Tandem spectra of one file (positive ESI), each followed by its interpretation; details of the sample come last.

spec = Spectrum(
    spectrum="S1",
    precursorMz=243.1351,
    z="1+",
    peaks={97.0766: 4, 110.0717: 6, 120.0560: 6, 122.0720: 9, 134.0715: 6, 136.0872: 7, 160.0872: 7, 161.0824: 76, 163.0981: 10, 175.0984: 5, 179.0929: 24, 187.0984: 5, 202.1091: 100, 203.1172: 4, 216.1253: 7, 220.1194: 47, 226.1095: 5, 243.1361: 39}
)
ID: Ion formula C12H15N6+; adduct and structure open. Another ion of the same compound would help confirm this. Observed at 11.3 min.
Annotated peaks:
- 97.0766 = C5H9N2+
- 110.0717 = C5H8N3+
- 120.0560 = C6H6N3+
- 122.0720 = C6H8N3+
- 134.0715 = C7H8N3+
- 136.0872 = C7H10N3+
- 160.0872 = C9H10N3+ (C3H5N3 lost)
- 161.0824 = C8H9N4+ (C4H6N2 lost)
- 163.0981 = C8H11N4+ (C4H4N2 lost)
- 175.0984 = C9H11N4+ (C3H4N2 lost)
- 187.0984 = C10H11N4+ (C2H4N2 lost)
- 202.1091 = C10H12N5+ (C2H3N lost)
- 216.1253 = C11H14N5+ (HCN lost)
- 226.1095 = C12H12N5+ (NH3 lost)
- 243.1361 = C12H15N6+ (precursor)

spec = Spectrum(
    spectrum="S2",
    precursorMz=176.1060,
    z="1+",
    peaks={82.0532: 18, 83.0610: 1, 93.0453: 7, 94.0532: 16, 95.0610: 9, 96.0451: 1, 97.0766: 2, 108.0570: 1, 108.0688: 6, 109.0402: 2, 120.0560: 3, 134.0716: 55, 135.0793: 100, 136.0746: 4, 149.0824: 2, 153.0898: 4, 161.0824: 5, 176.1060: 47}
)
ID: No confident match or formula. Observed at 11.4 min.

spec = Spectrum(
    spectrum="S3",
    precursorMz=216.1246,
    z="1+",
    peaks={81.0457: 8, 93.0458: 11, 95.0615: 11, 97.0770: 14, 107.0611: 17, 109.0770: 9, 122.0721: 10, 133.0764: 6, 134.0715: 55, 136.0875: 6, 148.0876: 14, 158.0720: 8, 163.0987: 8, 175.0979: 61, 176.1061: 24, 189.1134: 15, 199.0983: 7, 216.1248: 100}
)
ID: Ion formula C11H14N5+; adduct and structure open. Observed at 11.4 min.
Annotated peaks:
- 81.0457 = C4H5N2+
- 93.0458 = C5H5N2+
- 95.0615 = C5H7N2+
- 97.0770 = C5H9N2+
- 107.0611 = C6H7N2+
- 109.0770 = C6H9N2+
- 122.0721 = C6H8N3+ (C5H6N2 lost)
- 133.0764 = C8H9N2+ (C3H5N3 lost)
- 134.0715 = C7H8N3+ (C4H6N2 lost)
- 136.0875 = C7H10N3+ (C4H4N2 lost)
- 148.0876 = C8H10N3+ (C3H4N2 lost)
- 158.0720 = C9H8N3+ (C2H6N2 lost)
- 163.0987 = C8H11N4+ (C3H3N lost)
- 175.0979 = C9H11N4+ (C2H3N lost)
- 176.1061 = C9H12N4+•
- 189.1134 = C10H13N4+ (HCN lost)
- 199.0983 = C11H11N4+ (NH3 lost)
- 216.1248 = C11H14N5+ (precursor)

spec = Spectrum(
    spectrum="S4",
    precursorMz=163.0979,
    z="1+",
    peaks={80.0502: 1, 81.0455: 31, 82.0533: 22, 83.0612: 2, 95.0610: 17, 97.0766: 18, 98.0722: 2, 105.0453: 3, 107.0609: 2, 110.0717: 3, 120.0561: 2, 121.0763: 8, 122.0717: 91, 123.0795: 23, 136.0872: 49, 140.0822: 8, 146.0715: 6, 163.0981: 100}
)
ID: Ion formula C8H11N4+; adduct and structure open. Observed at 11.4 min.
Annotated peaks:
- 81.0455 = C4H5N2+ (C4H6N2 lost)
- 95.0610 = C5H7N2+ (C3H4N2 lost)
- 97.0766 = C5H9N2+ (C3H2N2 lost)
- 121.0763 = C7H9N2+ (CH2N2 lost)
- 122.0717 = C6H8N3+ (C2H3N lost)
- 123.0795 = C6H9N3+•
- 136.0872 = C7H10N3+ (HCN lost)
- 146.0715 = C8H8N3+ (NH3 lost)
- 163.0981 = C8H11N4+ (precursor)

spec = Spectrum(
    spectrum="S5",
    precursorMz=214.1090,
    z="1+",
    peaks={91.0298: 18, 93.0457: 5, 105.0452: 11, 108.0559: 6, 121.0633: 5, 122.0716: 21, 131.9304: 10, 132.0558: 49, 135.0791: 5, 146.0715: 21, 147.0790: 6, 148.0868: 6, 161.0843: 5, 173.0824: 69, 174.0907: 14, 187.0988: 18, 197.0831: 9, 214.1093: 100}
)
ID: Ion formula C11H12N5+; adduct and structure open. Observed at 11.4 min.
Annotated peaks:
- 91.0298 = C5H3N2+
- 93.0457 = C5H5N2+
- 105.0452 = C6H5N2+
- 108.0559 = C5H6N3+
- 122.0716 = C6H8N3+ (C5H4N2 lost)
- 132.0558 = C7H6N3+ (C4H6N2 lost)
- 146.0715 = C8H8N3+ (C3H4N2 lost)
- 148.0868 = C8H10N3+ (C3H2N2 lost)
- 173.0824 = C9H9N4+ (C2H3N lost)
- 174.0907 = C9H10N4+•
- 187.0988 = C10H11N4+ (HCN lost)
- 197.0831 = C11H9N4+ (NH3 lost)
- 214.1093 = C11H12N5+ (precursor)

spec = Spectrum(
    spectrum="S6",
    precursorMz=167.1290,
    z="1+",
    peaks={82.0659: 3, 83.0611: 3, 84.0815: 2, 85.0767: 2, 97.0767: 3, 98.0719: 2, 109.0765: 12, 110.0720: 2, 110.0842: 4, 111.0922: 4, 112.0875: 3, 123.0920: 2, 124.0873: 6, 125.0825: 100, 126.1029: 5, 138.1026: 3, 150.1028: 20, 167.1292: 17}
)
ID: Likely formula C8H14N4 ([M+H]+, ion C8H15N4+). Observed at 11.6 min.
Annotated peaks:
- 109.0765 = C6H9N2+ (C2H6N2 lost)
- 124.0873 = C6H10N3+ (C2H5N lost)
- 125.0825 = C5H9N4+ (C3H6 lost)
- 126.1029 = C6H12N3+ (C2H3N lost)
- 150.1028 = C8H12N3+ (NH3 lost)
- 167.1292 = C8H15N4+ (precursor)

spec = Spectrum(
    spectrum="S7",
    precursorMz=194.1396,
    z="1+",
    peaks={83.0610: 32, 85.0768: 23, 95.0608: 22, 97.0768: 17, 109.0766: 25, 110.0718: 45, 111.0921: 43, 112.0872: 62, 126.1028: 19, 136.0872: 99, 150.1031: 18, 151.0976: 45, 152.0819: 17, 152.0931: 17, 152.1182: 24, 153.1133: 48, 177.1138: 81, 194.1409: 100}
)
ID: Ion formula C9H16N5+; adduct and structure open. Observed at 11.6 min.
Annotated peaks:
- 83.0610 = C4H7N2+
- 85.0768 = C4H9N2+
- 95.0608 = C5H7N2+ (C4H9N3 lost)
- 97.0768 = C5H9N2+ (C4H7N3 lost)
- 109.0766 = C6H9N2+ (C3H7N3 lost)
- 110.0718 = C5H8N3+ (C4H8N2 lost)
- 111.0921 = C6H11N2+ (C3H5N3 lost)
- 112.0872 = C5H10N3+ (C4H6N2 lost)
- 126.1028 = C6H12N3+ (C3H4N2 lost)
- 136.0872 = C7H10N3+ (C2H6N2 lost)
- 150.1031 = C8H12N3+ (CH4N2 lost)
- 151.0976 = C7H11N4+ (C2H5N lost)
- 152.0931 = C6H10N5+ (C3H6 lost)
- 152.1182 = C8H14N3+ (CH2N2 lost)
- 153.1133 = C7H13N4+ (C2H3N lost)
- 194.1409 = C9H16N5+ (precursor)

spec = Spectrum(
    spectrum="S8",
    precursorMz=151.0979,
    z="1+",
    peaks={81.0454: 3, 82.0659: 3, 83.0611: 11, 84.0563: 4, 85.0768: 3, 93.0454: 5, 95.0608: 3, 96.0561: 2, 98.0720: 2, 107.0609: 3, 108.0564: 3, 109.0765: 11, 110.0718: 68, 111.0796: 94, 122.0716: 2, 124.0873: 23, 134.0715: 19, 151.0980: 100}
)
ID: Ion formula C7H11N4+; adduct and structure open. Observed at 11.6 min.
Annotated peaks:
- 83.0611 = C4H7N2+ (C3H4N2 lost)
- 84.0563 = C3H6N3+ (C4H5N lost)
- 93.0454 = C5H5N2+ (C2H6N2 lost)
- 109.0765 = C6H9N2+ (CH2N2 lost)
- 110.0718 = C5H8N3+ (C2H3N lost)
- 124.0873 = C6H10N3+ (HCN lost)
- 134.0715 = C7H8N3+ (NH3 lost)
- 151.0980 = C7H11N4+ (precursor)

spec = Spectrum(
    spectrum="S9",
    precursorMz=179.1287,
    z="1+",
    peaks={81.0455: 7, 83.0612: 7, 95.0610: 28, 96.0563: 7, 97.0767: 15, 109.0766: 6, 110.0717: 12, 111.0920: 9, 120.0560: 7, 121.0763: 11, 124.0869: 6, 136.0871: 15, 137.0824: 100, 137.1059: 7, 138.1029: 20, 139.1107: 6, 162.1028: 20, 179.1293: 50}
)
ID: Ion formula C9H15N4+; adduct and structure open. Observed at 11.7 min.
Annotated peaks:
- 81.0455 = C4H5N2+ (C5H10N2 lost)
- 83.0612 = C4H7N2+ (C5H8N2 lost)
- 95.0610 = C5H7N2+ (C4H8N2 lost)
- 96.0563 = C4H6N3+ (C5H9N lost)
- 97.0767 = C5H9N2+ (C4H6N2 lost)
- 109.0766 = C6H9N2+ (C3H6N2 lost)
- 110.0717 = C5H8N3+ (C4H7N lost)
- 111.0920 = C6H11N2+ (C3H4N2 lost)
- 120.0560 = C6H6N3+ (C3H9N lost)
- 121.0763 = C7H9N2+ (C2H6N2 lost)
- 124.0869 = C6H10N3+ (C3H5N lost)
- 136.0871 = C7H10N3+ (C2H5N lost)
- 137.0824 = C6H9N4+ (C3H6 lost)
- 138.1029 = C7H12N3+ (C2H3N lost)
- 162.1028 = C9H12N3+ (NH3 lost)
- 179.1293 = C9H15N4+ (precursor)

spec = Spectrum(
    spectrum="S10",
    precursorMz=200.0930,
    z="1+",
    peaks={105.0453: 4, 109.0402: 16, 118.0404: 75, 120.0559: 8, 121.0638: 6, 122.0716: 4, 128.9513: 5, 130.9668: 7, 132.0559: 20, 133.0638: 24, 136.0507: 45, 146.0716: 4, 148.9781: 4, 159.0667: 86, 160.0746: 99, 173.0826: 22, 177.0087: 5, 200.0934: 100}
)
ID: Ion formula C10H10N5+; adduct and structure open. Observed at 11.8 min.
Annotated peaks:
- 105.0453 = C6H5N2+ (C4H5N3 lost)
- 118.0404 = C6H4N3+ (C4H6N2 lost)
- 120.0559 = C6H6N3+ (C4H4N2 lost)
- 122.0716 = C6H8N3+ (C4H2N2 lost)
- 132.0559 = C7H6N3+ (C3H4N2 lost)
- 133.0638 = C7H7N3+•
- 146.0716 = C8H8N3+ (C2H2N2 lost)
- 159.0667 = C8H7N4+ (C2H3N lost)
- 160.0746 = C8H8N4+•
- 173.0826 = C9H9N4+ (HCN lost)
- 200.0934 = C10H10N5+ (precursor)

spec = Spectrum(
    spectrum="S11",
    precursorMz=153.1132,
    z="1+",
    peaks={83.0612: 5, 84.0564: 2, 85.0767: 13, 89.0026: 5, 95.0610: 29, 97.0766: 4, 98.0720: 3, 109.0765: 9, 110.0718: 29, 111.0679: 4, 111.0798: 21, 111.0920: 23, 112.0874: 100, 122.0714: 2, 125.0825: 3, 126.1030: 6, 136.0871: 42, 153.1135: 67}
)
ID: Ion formula C7H13N4+; adduct and structure open. Observed at 11.8 min.
Annotated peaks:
- 83.0612 = C4H7N2+ (C3H6N2 lost)
- 85.0767 = C4H9N2+ (C3H4N2 lost)
- 95.0610 = C5H7N2+ (C2H6N2 lost)
- 109.0765 = C6H9N2+ (CH4N2 lost)
- 110.0718 = C5H8N3+ (C2H5N lost)
- 111.0920 = C6H11N2+ (CH2N2 lost)
- 112.0874 = C5H10N3+ (C2H3N lost)
- 126.1030 = C6H12N3+ (HCN lost)
- 136.0871 = C7H10N3+ (NH3 lost)
- 153.1135 = C7H13N4+ (precursor)

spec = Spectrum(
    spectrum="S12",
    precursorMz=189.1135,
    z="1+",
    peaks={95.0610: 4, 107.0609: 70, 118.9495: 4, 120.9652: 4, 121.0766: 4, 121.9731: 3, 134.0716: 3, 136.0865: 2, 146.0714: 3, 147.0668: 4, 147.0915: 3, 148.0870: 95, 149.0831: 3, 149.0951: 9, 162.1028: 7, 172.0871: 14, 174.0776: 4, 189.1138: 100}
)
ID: Ion formula C10H13N4+; adduct and structure open. Observed at 11.8 min.
Annotated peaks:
- 107.0609 = C6H7N2+ (C4H6N2 lost)
- 121.0766 = C7H9N2+ (C3H4N2 lost)
- 147.0668 = C7H7N4+ (C3H6 lost)
- 148.0870 = C8H10N3+ (C2H3N lost)
- 162.1028 = C9H12N3+ (HCN lost)
- 172.0871 = C10H10N3+ (NH3 lost)
- 189.1138 = C10H13N4+ (precursor)

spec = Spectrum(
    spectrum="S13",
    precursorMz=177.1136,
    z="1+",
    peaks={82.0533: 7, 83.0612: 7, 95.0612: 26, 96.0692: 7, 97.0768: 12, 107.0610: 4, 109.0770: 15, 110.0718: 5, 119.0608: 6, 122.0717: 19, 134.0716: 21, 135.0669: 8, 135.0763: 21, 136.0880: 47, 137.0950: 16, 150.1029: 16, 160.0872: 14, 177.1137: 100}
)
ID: Ion formula C9H13N4+; adduct and structure open. Observed at 11.8 min.
Annotated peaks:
- 83.0612 = C4H7N2+ (C5H6N2 lost)
- 95.0612 = C5H7N2+ (C4H6N2 lost)
- 97.0768 = C5H9N2+ (C4H4N2 lost)
- 107.0610 = C6H7N2+ (C3H6N2 lost)
- 109.0770 = C6H9N2+ (C3H4N2 lost)
- 110.0718 = C5H8N3+ (C4H5N lost)
- 119.0608 = C7H7N2+ (C2H6N2 lost)
- 122.0717 = C6H8N3+ (C3H5N lost)
- 134.0716 = C7H8N3+ (C2H5N lost)
- 135.0669 = C6H7N4+ (C3H6 lost)
- 136.0880 = C7H10N3+ (C2H3N lost)
- 137.0950 = C7H11N3+•
- 150.1029 = C8H12N3+ (HCN lost)
- 160.0872 = C9H10N3+ (NH3 lost)
- 177.1137 = C9H13N4+ (precursor)

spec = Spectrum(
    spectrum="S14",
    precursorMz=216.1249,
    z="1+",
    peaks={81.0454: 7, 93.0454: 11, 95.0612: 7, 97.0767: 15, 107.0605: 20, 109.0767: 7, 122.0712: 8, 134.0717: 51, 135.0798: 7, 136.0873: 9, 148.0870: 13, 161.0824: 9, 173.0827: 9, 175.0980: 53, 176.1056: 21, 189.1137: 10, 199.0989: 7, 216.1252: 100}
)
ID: Ion formula C11H14N5+; adduct and structure open. Observed at 11.8 min.
Annotated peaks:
- 81.0454 = C4H5N2+
- 93.0454 = C5H5N2+
- 95.0612 = C5H7N2+
- 97.0767 = C5H9N2+
- 107.0605 = C6H7N2+
- 109.0767 = C6H9N2+
- 122.0712 = C6H8N3+ (C5H6N2 lost)
- 134.0717 = C7H8N3+ (C4H6N2 lost)
- 135.0798 = C7H9N3+•
- 136.0873 = C7H10N3+ (C4H4N2 lost)
- 148.0870 = C8H10N3+ (C3H4N2 lost)
- 161.0824 = C8H9N4+ (C3H5N lost)
- 173.0827 = C9H9N4+ (C2H5N lost)
- 175.0980 = C9H11N4+ (C2H3N lost)
- 176.1056 = C9H12N4+•
- 189.1137 = C10H13N4+ (HCN lost)
- 199.0989 = C11H11N4+ (NH3 lost)
- 216.1252 = C11H14N5+ (precursor)

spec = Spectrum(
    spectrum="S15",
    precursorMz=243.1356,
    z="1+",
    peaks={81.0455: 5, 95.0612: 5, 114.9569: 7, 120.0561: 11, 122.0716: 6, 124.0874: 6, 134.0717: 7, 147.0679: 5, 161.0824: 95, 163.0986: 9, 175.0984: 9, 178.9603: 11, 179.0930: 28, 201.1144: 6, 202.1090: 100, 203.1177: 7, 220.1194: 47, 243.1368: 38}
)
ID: Ion formula C12H15N6+; adduct and structure open. Another ion of the same compound would help confirm this. Observed at 12.0 min.
Annotated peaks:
- 81.0455 = C4H5N2+
- 95.0612 = C5H7N2+
- 120.0561 = C6H6N3+
- 122.0716 = C6H8N3+
- 124.0874 = C6H10N3+
- 134.0717 = C7H8N3+
- 147.0679 = C7H7N4+ (C5H8N2 lost)
- 161.0824 = C8H9N4+ (C4H6N2 lost)
- 163.0986 = C8H11N4+ (C4H4N2 lost)
- 175.0984 = C9H11N4+ (C3H4N2 lost)
- 201.1144 = C11H13N4+ (CH2N2 lost)
- 202.1090 = C10H12N5+ (C2H3N lost)
- 243.1368 = C12H15N6+ (precursor)

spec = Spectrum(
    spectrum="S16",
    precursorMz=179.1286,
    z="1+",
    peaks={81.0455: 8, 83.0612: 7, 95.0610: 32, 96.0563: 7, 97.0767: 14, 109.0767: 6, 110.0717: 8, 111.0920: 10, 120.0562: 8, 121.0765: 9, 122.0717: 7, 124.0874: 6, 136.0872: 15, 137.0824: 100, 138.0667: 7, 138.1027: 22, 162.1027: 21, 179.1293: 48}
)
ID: Ion formula C9H15N4+; adduct and structure open. Observed at 12.0 min.
Annotated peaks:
- 81.0455 = C4H5N2+ (C5H10N2 lost)
- 83.0612 = C4H7N2+ (C5H8N2 lost)
- 95.0610 = C5H7N2+ (C4H8N2 lost)
- 96.0563 = C4H6N3+ (C5H9N lost)
- 97.0767 = C5H9N2+ (C4H6N2 lost)
- 109.0767 = C6H9N2+ (C3H6N2 lost)
- 110.0717 = C5H8N3+ (C4H7N lost)
- 111.0920 = C6H11N2+ (C3H4N2 lost)
- 120.0562 = C6H6N3+ (C3H9N lost)
- 121.0765 = C7H9N2+ (C2H6N2 lost)
- 122.0717 = C6H8N3+ (C3H7N lost)
- 124.0874 = C6H10N3+ (C3H5N lost)
- 136.0872 = C7H10N3+ (C2H5N lost)
- 137.0824 = C6H9N4+ (C3H6 lost)
- 138.1027 = C7H12N3+ (C2H3N lost)
- 162.1027 = C9H12N3+ (NH3 lost)
- 179.1293 = C9H15N4+ (precursor)

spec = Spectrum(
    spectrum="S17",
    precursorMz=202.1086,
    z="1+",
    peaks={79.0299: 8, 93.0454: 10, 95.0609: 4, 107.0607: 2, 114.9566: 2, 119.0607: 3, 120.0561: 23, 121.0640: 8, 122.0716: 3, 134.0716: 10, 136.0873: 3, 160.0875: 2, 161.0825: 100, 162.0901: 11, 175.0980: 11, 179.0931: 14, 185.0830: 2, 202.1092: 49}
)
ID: Ion formula C10H12N5+; adduct and structure open. Observed at 12.0 min.
Annotated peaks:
- 79.0299 = C4H3N2+
- 93.0454 = C5H5N2+
- 120.0561 = C6H6N3+ (C4H6N2 lost)
- 134.0716 = C7H8N3+ (C3H4N2 lost)
- 161.0825 = C8H9N4+ (C2H3N lost)
- 162.0901 = C8H10N4+•
- 175.0980 = C9H11N4+ (HCN lost)
- 202.1092 = C10H12N5+ (precursor)

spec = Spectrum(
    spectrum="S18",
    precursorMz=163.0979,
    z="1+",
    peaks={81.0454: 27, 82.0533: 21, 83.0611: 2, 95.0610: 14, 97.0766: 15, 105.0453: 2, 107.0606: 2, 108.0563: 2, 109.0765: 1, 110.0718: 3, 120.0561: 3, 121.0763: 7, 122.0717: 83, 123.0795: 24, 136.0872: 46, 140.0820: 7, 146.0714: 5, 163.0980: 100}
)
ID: Ion formula C8H11N4+; adduct and structure open. Observed at 12.1 min.
Annotated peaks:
- 81.0454 = C4H5N2+ (C4H6N2 lost)
- 95.0610 = C5H7N2+ (C3H4N2 lost)
- 97.0766 = C5H9N2+ (C3H2N2 lost)
- 121.0763 = C7H9N2+ (CH2N2 lost)
- 122.0717 = C6H8N3+ (C2H3N lost)
- 123.0795 = C6H9N3+•
- 136.0872 = C7H10N3+ (HCN lost)
- 146.0714 = C8H8N3+ (NH3 lost)
- 163.0980 = C8H11N4+ (precursor)

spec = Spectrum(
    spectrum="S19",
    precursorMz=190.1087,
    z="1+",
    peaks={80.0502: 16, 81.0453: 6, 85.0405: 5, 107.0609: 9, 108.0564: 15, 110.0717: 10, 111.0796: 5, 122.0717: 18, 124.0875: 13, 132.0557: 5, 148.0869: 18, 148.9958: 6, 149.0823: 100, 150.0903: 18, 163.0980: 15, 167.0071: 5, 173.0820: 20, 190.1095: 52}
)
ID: Ion formula C9H12N5+; adduct and structure open. Observed at 12.2 min.
Annotated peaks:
- 80.0502 = C5H6N+
- 81.0453 = C4H5N2+
- 107.0609 = C6H7N2+ (C3H5N3 lost)
- 108.0564 = C5H6N3+ (C4H6N2 lost)
- 110.0717 = C5H8N3+ (C4H4N2 lost)
- 122.0717 = C6H8N3+ (C3H4N2 lost)
- 124.0875 = C6H10N3+ (C3H2N2 lost)
- 132.0557 = C7H6N3+ (C2H6N2 lost)
- 148.0869 = C8H10N3+ (CH2N2 lost)
- 149.0823 = C7H9N4+ (C2H3N lost)
- 150.0903 = C7H10N4+•
- 163.0980 = C8H11N4+ (HCN lost)
- 173.0820 = C9H9N4+ (NH3 lost)
- 190.1095 = C9H12N5+ (precursor)

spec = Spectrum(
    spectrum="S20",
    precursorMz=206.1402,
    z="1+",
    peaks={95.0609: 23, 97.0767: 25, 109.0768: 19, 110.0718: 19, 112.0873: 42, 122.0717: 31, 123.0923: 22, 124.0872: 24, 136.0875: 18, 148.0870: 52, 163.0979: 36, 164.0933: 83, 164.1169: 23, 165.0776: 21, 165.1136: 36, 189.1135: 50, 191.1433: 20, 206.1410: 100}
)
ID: Ion formula C10H16N5+; adduct and structure open. Observed at 12.3 min.
Annotated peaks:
- 95.0609 = C5H7N2+
- 97.0767 = C5H9N2+
- 109.0768 = C6H9N2+ (C4H7N3 lost)
- 110.0718 = C5H8N3+ (C5H8N2 lost)
- 112.0873 = C5H10N3+ (C5H6N2 lost)
- 122.0717 = C6H8N3+ (C4H8N2 lost)
- 123.0923 = C7H11N2+ (C3H5N3 lost)
- 124.0872 = C6H10N3+ (C4H6N2 lost)
- 136.0875 = C7H10N3+ (C3H6N2 lost)
- 148.0870 = C8H10N3+ (C2H6N2 lost)
- 163.0979 = C8H11N4+ (C2H5N lost)
- 164.0933 = C7H10N5+ (C3H6 lost)
- 165.1136 = C8H13N4+ (C2H3N lost)
- 189.1135 = C10H13N4+ (NH3 lost)
- 206.1410 = C10H16N5+ (precursor)

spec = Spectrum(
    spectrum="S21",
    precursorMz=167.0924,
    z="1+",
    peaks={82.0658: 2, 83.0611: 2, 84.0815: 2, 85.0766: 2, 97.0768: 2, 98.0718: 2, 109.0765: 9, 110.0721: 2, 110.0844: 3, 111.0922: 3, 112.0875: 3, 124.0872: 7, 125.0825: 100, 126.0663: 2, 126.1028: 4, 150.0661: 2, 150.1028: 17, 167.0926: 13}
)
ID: Likely formula C7H10N4O ([M+H]+, ion C7H11N4O+). Class: Organonitrogen compounds. Observed at 12.3 min.
Ranked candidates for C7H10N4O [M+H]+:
- 0.09 CC(=O)Nc1nc(C)nc(C)n1 (in silico)
- 0.05 CC(=O)Nc1nnc(C)c(C)n1 (in silico)
- 0.04 N-(4-amino-2-methylpyrimidin-5-yl)acetamide, CC(=O)Nc1cnc(C)nc1N
- 0.82 something else
Annotated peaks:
- 109.0765 = C6H9N2+ (CH2N2O lost)
- 124.0872 = C6H10N3+ (HNCO lost)
- 125.0825 = C5H9N4+ (C2H2O lost)
- 167.0926 = C7H11N4O+ (precursor)

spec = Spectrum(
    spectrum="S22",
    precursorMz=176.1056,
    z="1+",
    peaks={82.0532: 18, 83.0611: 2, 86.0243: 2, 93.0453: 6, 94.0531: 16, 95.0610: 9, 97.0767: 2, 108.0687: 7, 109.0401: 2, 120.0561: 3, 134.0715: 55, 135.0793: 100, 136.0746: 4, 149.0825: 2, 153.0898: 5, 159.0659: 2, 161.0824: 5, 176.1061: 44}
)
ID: No confident match or formula. Observed at 12.6 min.

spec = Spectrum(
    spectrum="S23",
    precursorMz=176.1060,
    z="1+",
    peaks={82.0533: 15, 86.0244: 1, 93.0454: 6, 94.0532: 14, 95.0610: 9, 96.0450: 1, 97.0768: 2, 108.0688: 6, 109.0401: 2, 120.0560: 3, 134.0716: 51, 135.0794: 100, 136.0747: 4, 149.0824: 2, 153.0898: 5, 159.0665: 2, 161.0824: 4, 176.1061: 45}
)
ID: Not annotated. Observed at 12.7 min.

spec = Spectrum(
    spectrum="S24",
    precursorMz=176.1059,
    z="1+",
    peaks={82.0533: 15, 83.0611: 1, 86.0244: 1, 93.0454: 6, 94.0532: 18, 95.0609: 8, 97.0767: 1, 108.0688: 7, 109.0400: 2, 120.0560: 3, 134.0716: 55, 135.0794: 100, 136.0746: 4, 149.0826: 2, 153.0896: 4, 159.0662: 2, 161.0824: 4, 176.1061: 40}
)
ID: No annotation. Observed at 13.0 min.

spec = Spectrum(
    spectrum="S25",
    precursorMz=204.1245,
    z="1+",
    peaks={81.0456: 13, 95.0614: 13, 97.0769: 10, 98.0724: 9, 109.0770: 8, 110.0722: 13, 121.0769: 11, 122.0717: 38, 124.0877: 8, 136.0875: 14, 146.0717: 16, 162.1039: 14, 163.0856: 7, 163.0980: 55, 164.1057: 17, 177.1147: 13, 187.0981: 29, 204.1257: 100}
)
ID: Ion formula C10H14N5+; adduct and structure open. Observed at 13.1 min.
Annotated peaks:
- 81.0456 = C4H5N2+
- 95.0614 = C5H7N2+
- 97.0769 = C5H9N2+
- 98.0724 = C4H8N3+
- 109.0770 = C6H9N2+ (C4H5N3 lost)
- 110.0722 = C5H8N3+ (C5H6N2 lost)
- 121.0769 = C7H9N2+ (C3H5N3 lost)
- 122.0717 = C6H8N3+ (C4H6N2 lost)
- 124.0877 = C6H10N3+ (C4H4N2 lost)
- 136.0875 = C7H10N3+ (C3H4N2 lost)
- 146.0717 = C8H8N3+ (C2H6N2 lost)
- 162.1039 = C9H12N3+ (CH2N2 lost)
- 163.0856 = C7H9N5+•
- 163.0980 = C8H11N4+ (C2H3N lost)
- 164.1057 = C8H12N4+•
- 187.0981 = C10H11N4+ (NH3 lost)
- 204.1257 = C10H14N5+ (precursor)

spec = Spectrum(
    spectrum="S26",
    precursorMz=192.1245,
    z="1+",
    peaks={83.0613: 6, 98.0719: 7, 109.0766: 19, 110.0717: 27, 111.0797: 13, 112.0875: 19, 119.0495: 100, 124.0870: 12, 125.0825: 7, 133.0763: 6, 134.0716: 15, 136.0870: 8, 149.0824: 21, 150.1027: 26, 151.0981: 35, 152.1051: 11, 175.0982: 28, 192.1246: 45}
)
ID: Best ion formula, uncertain: C9H14N5+. Observed at 13.1 min.
Annotated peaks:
- 83.0613 = C4H7N2+
- 98.0719 = C4H8N3+ (C5H6N2 lost)
- 109.0766 = C6H9N2+ (C3H5N3 lost)
- 110.0717 = C5H8N3+ (C4H6N2 lost)
- 112.0875 = C5H10N3+ (C4H4N2 lost)
- 119.0495 = C6H5N3+•
- 124.0870 = C6H10N3+ (C3H4N2 lost)
- 125.0825 = C5H9N4+ (C4H5N lost)
- 133.0763 = C8H9N2+ (CH5N3 lost)
- 134.0716 = C7H8N3+ (C2H6N2 lost)
- 136.0870 = C7H10N3+ (C2H4N2 lost)
- 149.0824 = C7H9N4+ (C2H5N lost)
- 150.1027 = C8H12N3+ (CH2N2 lost)
- 151.0981 = C7H11N4+ (C2H3N lost)
- 152.1051 = C7H12N4+•
- 175.0982 = C9H11N4+ (NH3 lost)
- 192.1246 = C9H14N5+ (precursor)

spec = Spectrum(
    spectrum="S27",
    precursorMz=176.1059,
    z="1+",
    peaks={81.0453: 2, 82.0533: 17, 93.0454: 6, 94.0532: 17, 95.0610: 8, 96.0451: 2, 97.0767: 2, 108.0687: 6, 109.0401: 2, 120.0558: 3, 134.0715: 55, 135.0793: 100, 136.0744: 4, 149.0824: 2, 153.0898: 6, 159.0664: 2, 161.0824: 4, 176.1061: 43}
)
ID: No confident match or formula. Observed at 13.3 min.

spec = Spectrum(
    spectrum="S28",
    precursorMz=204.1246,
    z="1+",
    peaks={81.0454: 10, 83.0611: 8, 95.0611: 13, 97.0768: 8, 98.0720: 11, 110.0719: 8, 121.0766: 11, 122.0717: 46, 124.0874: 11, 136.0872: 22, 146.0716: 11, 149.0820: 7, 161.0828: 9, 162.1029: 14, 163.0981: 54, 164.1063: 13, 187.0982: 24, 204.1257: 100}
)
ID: Ion formula C10H14N5+; adduct and structure open. Observed at 13.5 min.
Annotated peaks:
- 81.0454 = C4H5N2+
- 83.0611 = C4H7N2+
- 95.0611 = C5H7N2+
- 97.0768 = C5H9N2+
- 98.0720 = C4H8N3+
- 110.0719 = C5H8N3+ (C5H6N2 lost)
- 121.0766 = C7H9N2+ (C3H5N3 lost)
- 122.0717 = C6H8N3+ (C4H6N2 lost)
- 124.0874 = C6H10N3+ (C4H4N2 lost)
- 136.0872 = C7H10N3+ (C3H4N2 lost)
- 146.0716 = C8H8N3+ (C2H6N2 lost)
- 149.0820 = C7H9N4+ (C3H5N lost)
- 161.0828 = C8H9N4+ (C2H5N lost)
- 162.1029 = C9H12N3+ (CH2N2 lost)
- 163.0981 = C8H11N4+ (C2H3N lost)
- 164.1063 = C8H12N4+•
- 187.0982 = C10H11N4+ (NH3 lost)
- 204.1257 = C10H14N5+ (precursor)

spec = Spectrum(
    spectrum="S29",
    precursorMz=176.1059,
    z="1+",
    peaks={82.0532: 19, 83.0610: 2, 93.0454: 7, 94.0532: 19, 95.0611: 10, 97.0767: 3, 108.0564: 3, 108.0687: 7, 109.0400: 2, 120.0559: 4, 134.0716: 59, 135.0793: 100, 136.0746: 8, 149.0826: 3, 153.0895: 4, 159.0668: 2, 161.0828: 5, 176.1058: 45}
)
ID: Unknown. Observed at 13.6 min.

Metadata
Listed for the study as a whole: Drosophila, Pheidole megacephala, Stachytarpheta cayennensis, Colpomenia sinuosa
Instrument: Q Exactive
Run details: method: C18 reverse phase, positive mode, Q Exactive; latitude and longitude as deposited: 21.62 N, 158.01 W; extract: methanol (100%); material: seawater dissolved organic matter
Data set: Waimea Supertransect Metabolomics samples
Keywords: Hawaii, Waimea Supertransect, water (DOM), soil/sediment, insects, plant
